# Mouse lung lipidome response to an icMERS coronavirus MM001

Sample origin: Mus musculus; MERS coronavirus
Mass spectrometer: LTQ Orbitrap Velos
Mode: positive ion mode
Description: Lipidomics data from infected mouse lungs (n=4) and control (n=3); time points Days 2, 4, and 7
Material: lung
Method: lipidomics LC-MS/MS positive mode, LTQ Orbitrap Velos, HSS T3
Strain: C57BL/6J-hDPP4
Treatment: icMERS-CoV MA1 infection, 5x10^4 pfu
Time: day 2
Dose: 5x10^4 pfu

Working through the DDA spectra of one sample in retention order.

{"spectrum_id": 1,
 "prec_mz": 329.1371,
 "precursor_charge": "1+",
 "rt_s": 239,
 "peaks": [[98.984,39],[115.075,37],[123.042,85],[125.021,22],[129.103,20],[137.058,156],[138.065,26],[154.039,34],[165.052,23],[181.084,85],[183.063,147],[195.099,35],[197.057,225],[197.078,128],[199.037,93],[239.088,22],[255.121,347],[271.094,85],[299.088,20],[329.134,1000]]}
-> No confident match or formula.

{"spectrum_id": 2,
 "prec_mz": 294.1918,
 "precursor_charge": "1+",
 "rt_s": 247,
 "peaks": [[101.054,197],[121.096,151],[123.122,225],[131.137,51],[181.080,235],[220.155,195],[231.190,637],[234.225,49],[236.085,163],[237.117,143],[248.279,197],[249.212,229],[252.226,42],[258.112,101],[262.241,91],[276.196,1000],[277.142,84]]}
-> Unassigned.

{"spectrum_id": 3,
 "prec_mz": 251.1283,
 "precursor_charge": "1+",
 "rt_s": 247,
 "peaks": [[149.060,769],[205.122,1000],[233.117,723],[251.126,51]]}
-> Likely formula C14H18O4 ([M+H]+, ion C14H19O4+). Likely class: Organooxygen compounds.
Possible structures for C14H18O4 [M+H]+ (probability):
- 5-(4-ethoxyphenyl)-3-methyl-5-oxopentanoic acid, CCOc1ccc(C(=O)CC(C)CC(=O)O)cc1 0.22
- 6-(4-ethoxyphenyl)-6-oxohexanoic acid, CCOc1ccc(C(=O)CCCCC(=O)O)cc1 0.17
- something else 0.61
Peaks:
- 149.060 C9H9O2+
- 205.122 C13H17O2+ loss of CH2O2
- 233.117 C14H17O3+ loss of H2O
- 251.126 C14H19O4+ precursor

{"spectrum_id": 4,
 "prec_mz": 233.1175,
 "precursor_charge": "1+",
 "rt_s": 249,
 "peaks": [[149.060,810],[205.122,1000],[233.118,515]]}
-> The ion is C14H17O3+. Likely class: Organooxygen compounds.
Peaks:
- 149.060 C9H9O2+ loss of C5H8O
- 205.122 C13H17O2+ loss of CO
- 233.118 C14H17O3+ precursor

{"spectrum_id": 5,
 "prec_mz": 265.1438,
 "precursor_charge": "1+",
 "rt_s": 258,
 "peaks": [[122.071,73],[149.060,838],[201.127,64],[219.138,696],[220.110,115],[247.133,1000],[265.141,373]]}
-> Likely formula C15H20O4 ([M+H]+, ion C15H21O4+). Likely class: Organooxygen compounds.
Possible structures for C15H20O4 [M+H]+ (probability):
- 5-(4-ethoxyphenyl)-3,3-dimethyl-5-oxopentanoic acid, CCOc1ccc(C(=O)CC(C)(C)CC(=O)O)cc1 0.49
- something else 0.51
Peaks:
- 149.060 C9H9O2+
- 201.127 C14H17O+ loss of CH2O2 + H2O
- 219.138 C14H19O2+ loss of CH2O2
- 247.133 C15H19O3+ loss of H2O
- 265.141 C15H21O4+ precursor

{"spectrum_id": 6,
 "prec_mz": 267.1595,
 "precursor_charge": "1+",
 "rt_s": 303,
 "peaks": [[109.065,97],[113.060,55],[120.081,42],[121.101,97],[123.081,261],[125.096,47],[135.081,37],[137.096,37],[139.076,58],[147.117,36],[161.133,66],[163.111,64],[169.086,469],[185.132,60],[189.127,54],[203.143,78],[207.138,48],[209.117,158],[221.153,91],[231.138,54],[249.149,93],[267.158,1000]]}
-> The ion is C15H23O4+.
Peaks:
- 109.065 C7H9O+
- 113.060 C6H9O2+
- 121.101 C9H13+
- 123.081 C8H11O+
- 125.096 C8H13O+
- 135.081 C9H11O+
- 137.096 C9H13O+
- 139.076 C8H11O2+
- 147.117 C11H15+
- 161.133 C12H17+
- 163.111 C11H15O+
- 169.086 C9H13O3+ loss of C6H10O
- 185.132 C14H17+ loss of CH6O4
- 189.127 C13H17O+ loss of C2H6O3
- 203.143 C14H19O+ loss of CH2O2 + H2O
- 207.138 C13H19O2+ loss of C2H4O2
- 209.117 C12H17O3+ loss of C3H6O
- 221.153 C14H21O2+ loss of CH2O2
- 231.138 C15H19O2+ loss of 2 H2O
- 249.149 C15H21O3+ loss of H2O
- 267.158 C15H23O4+ precursor

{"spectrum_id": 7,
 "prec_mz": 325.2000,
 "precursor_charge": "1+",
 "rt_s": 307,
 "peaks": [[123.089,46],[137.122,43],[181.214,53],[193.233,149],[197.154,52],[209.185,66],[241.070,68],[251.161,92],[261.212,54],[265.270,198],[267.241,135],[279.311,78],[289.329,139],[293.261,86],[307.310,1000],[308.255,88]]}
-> No confident match or formula.

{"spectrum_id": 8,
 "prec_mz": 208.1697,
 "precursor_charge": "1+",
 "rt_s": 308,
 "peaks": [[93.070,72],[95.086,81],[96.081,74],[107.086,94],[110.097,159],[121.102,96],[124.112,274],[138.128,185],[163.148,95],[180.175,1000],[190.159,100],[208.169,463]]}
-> The ion is C13H22NO+.
Peaks:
- 93.070 C7H9+
- 95.086 C7H11+
- 96.081 C6H10N+
- 107.086 C8H11+
- 110.097 C7H12N+ loss of C6H10O
- 121.102 C9H13+ loss of C4H9NO
- 124.112 C8H14N+ loss of C5H8O
- 138.128 C9H16N+ loss of C4H6O
- 163.148 C12H19+ loss of CH3NO
- 180.175 C12H22N+ loss of CO
- 190.159 C13H20N+ loss of H2O
- 208.169 C13H22NO+ precursor

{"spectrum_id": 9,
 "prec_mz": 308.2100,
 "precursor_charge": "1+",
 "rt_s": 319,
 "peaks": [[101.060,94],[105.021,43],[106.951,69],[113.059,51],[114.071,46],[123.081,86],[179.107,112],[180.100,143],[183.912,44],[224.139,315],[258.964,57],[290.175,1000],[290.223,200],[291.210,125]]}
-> No confident match or formula.

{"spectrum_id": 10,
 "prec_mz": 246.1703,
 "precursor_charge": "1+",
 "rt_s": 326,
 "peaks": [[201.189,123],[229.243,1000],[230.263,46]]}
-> Unassigned.

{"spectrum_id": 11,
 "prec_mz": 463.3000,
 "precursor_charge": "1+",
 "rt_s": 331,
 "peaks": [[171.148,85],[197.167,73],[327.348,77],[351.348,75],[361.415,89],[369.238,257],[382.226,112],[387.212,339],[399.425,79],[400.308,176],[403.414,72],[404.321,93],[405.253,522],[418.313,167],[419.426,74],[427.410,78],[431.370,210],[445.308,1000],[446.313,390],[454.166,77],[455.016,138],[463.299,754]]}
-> No confident match or formula.

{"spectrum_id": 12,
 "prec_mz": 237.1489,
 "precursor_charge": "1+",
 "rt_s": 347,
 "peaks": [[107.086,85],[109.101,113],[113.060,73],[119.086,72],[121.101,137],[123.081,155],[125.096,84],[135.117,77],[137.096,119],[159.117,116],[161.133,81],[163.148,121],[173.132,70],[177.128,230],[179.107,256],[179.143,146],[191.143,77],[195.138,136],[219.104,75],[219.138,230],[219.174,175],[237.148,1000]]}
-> Precursor ion composition C14H21O3+; no structure assigned.
Peaks:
- 107.086 C8H11+
- 109.101 C8H13+
- 113.060 C6H9O2+
- 119.086 C9H11+
- 121.101 C9H13+
- 123.081 C8H11O+
- 125.096 C8H13O+
- 135.117 C10H15+
- 137.096 C9H13O+
- 159.117 C12H15+ loss of C2H6O3
- 161.133 C12H17+ loss of C2H4O3
- 163.148 C12H19+ loss of C2H2O3
- 173.132 C13H17+ loss of CH2O2 + H2O
- 177.128 C12H17O+ loss of C2H4O2
- 179.107 C11H15O2+ loss of C3H6O
- 179.143 C12H19O+ loss of C2H2O2
- 191.143 C13H19O+ loss of CH2O2
- 195.138 C12H19O2+ loss of C2H2O
- 219.138 C14H19O2+ loss of H2O
- 237.148 C14H21O3+ precursor

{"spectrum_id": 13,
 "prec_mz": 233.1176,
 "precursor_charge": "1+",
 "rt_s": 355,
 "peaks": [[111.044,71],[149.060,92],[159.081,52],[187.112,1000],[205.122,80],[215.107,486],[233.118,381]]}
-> The ion is C14H17O3+.
Peaks:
- 111.044 C6H7O2+
- 149.060 C9H9O2+ loss of C5H8O
- 159.081 C11H11O+ loss of C3H6O2
- 187.112 C13H15O+ loss of CH2O2
- 205.122 C13H17O2+ loss of CO
- 215.107 C14H15O2+ loss of H2O
- 233.118 C14H17O3+ precursor

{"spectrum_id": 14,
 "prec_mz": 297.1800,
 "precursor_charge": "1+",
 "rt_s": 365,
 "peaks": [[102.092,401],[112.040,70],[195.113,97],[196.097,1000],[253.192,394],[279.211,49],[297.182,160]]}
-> The ion is C15H25N2O4+.
Peaks:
- 102.092 C5H12NO+
- 112.040 C5H6NO2+
- 195.113 C10H15N2O2+
- 196.097 C10H14NO3+
- 253.192 C14H25N2O2+ loss of CO2
- 297.182 C15H25N2O4+ precursor

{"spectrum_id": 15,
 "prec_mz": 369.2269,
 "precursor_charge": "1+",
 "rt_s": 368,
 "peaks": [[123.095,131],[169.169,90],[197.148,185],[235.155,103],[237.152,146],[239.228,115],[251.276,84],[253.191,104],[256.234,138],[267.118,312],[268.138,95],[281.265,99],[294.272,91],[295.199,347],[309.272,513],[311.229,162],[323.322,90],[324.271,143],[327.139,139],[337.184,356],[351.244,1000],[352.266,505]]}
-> Unassigned.

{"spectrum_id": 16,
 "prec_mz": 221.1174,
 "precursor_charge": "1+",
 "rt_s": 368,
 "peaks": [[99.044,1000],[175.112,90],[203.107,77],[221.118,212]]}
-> The ion is C13H17O3+.
Peaks:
- 99.044 C5H7O2+
- 175.112 C12H15O+ loss of CH2O2
- 203.107 C13H15O2+ loss of H2O
- 221.118 C13H17O3+ precursor

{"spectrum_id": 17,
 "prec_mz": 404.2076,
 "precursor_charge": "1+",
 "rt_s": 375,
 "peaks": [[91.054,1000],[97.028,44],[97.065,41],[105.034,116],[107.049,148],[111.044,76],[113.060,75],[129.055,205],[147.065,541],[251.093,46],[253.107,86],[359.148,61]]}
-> The ion is C22H30NO6+.
Peaks:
- 91.054 C7H7+
- 97.028 C5H5O2+
- 97.065 C6H9O+
- 105.034 C7H5O+
- 107.049 C7H7O+
- 111.044 C6H7O2+
- 113.060 C6H9O2+
- 129.055 C6H9O3+
- 147.065 C6H11O4+
- 251.093 C13H15O5+
- 253.107 C13H17O5+
- 359.148 C20H23O6+ loss of C2H7N

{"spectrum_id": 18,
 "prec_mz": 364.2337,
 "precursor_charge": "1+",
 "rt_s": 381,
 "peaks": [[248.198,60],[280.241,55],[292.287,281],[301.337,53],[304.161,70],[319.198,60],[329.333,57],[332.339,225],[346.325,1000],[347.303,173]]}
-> Not annotated.

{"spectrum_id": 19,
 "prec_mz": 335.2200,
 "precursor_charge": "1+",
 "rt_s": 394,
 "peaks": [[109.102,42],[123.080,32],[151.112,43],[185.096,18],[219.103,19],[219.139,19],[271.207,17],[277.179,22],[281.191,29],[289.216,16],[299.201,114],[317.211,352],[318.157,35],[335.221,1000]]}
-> Likely formula C20H30O4 ([M+H]+, ion C20H31O4+).
Possible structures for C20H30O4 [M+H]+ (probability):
- bicyclo-PGE2, CCCCC1C(=O)CCC2C(CC=CCCCC(=O)O)C(=O)CC12 0.39
- something else 0.61
Peaks:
- 109.102 C8H13+
- 123.080 C8H11O+
- 151.112 C10H15O+
- 219.103 C13H15O3+
- 219.139 C14H19O2+
- 271.207 C19H27O+ loss of CH2O2 + H2O
- 277.179 C17H25O3+ loss of C3H6O
- 281.191 C20H25O+ loss of 3 H2O
- 289.216 C19H29O2+ loss of CH2O2
- 299.201 C20H27O2+ loss of 2 H2O
- 317.211 C20H29O3+ loss of H2O
- 335.221 C20H31O4+ precursor

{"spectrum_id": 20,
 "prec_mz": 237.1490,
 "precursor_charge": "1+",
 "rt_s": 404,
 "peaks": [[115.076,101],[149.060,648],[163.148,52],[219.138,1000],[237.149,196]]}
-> Likely formula C14H20O3 ([M+H]+, ion C14H21O3+). Likely class: Organooxygen compounds.
Peaks:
- 115.076 C6H11O2+
- 149.060 C9H9O2+ loss of C5H12O
- 163.148 C12H19+ loss of C2H2O3
- 219.138 C14H19O2+ loss of H2O
- 237.149 C14H21O3+ precursor

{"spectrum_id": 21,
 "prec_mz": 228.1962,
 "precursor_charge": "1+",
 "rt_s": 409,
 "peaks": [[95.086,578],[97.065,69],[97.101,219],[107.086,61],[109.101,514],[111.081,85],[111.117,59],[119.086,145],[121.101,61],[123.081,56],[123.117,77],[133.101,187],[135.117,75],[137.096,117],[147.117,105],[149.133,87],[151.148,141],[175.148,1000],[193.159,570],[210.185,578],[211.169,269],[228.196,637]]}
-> The ion is C13H26NO2+. Likely class: Fatty Acyls.
Peaks:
- 95.086 C7H11+
- 97.065 C6H9O+
- 97.101 C7H13+
- 107.086 C8H11+
- 109.101 C8H13+
- 111.081 C7H11O+
- 111.117 C8H15+
- 119.086 C9H11+
- 121.101 C9H13+
- 123.081 C8H11O+
- 123.117 C9H15+
- 133.101 C10H13+ loss of C3H13NO2
- 135.117 C10H15+ loss of C3H11NO2
- 147.117 C11H15+ loss of C2H11NO2
- 149.133 C11H17+ loss of C2H9NO2
- 151.148 C11H19+ loss of C2H7NO2
- 175.148 C13H19+ loss of 2 H2O + NH3
- 193.159 C13H21O+ loss of H2O + NH3
- 210.185 C13H24NO+ loss of H2O
- 211.169 C13H23O2+ loss of NH3
- 228.196 C13H26NO2+ precursor

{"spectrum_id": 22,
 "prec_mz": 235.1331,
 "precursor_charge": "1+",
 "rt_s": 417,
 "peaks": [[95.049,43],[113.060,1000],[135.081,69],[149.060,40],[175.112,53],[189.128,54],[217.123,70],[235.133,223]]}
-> The ion is C14H19O3+.
Peaks:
- 95.049 C6H7O+
- 113.060 C6H9O2+
- 135.081 C9H11O+
- 149.060 C9H9O2+ loss of C5H10O
- 175.112 C12H15O+ loss of C2H4O2
- 189.128 C13H17O+ loss of CH2O2
- 217.123 C14H17O2+ loss of H2O
- 235.133 C14H19O3+ precursor

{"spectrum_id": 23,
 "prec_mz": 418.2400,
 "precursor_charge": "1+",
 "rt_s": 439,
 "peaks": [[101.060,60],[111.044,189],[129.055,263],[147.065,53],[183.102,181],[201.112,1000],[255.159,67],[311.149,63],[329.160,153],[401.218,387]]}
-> The ion is C20H36NO8+.
Peaks:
- 101.060 C5H9O2+
- 111.044 C6H7O2+
- 129.055 C6H9O3+
- 147.065 C6H11O4+
- 183.102 C10H15O3+
- 201.112 C10H17O4+
- 255.159 C14H23O4+
- 329.160 C16H25O7+ loss of C4H11NO
- 401.218 C20H33O8+ loss of NH3

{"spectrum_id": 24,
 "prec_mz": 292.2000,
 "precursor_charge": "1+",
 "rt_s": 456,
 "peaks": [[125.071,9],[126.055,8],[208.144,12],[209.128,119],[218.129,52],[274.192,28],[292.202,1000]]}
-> Likely formula C16H25N3O2 ([M+H]+, ion C16H26N3O2+). Likely class: Organonitrogen compounds.
Peaks:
- 125.071 C6H9N2O+
- 126.055 C6H8NO2+
- 208.144 C11H18N3O+ loss of C5H8O
- 209.128 C11H17N2O2+ loss of C5H9N
- 218.129 C12H16N3O+ loss of C4H10O
- 274.192 C16H24N3O+ loss of H2O
- 292.202 C16H26N3O2+ precursor

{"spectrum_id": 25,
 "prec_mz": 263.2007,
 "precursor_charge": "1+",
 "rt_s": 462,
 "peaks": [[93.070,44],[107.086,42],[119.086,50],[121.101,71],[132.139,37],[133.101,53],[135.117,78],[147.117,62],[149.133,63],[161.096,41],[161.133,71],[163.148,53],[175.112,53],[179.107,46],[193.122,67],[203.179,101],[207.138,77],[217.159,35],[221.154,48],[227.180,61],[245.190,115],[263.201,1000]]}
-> The ion is C17H27O2+.
Peaks:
- 93.070 C7H9+
- 107.086 C8H11+
- 119.086 C9H11+
- 121.101 C9H13+
- 133.101 C10H13+
- 135.117 C10H15+
- 147.117 C11H15+
- 149.133 C11H17+
- 161.096 C11H13O+
- 161.133 C12H17+
- 163.148 C12H19+
- 175.112 C12H15O+ loss of C5H12O
- 179.107 C11H15O2+ loss of C6H12
- 193.122 C12H17O2+ loss of C5H10
- 203.179 C15H23+ loss of C2H4O2
- 207.138 C13H19O2+ loss of C4H8
- 217.159 C15H21O+ loss of C2H6O
- 221.154 C14H21O2+ loss of C3H6
- 227.180 C17H23+ loss of 2 H2O
- 245.190 C17H25O+ loss of H2O
- 263.201 C17H27O2+ precursor
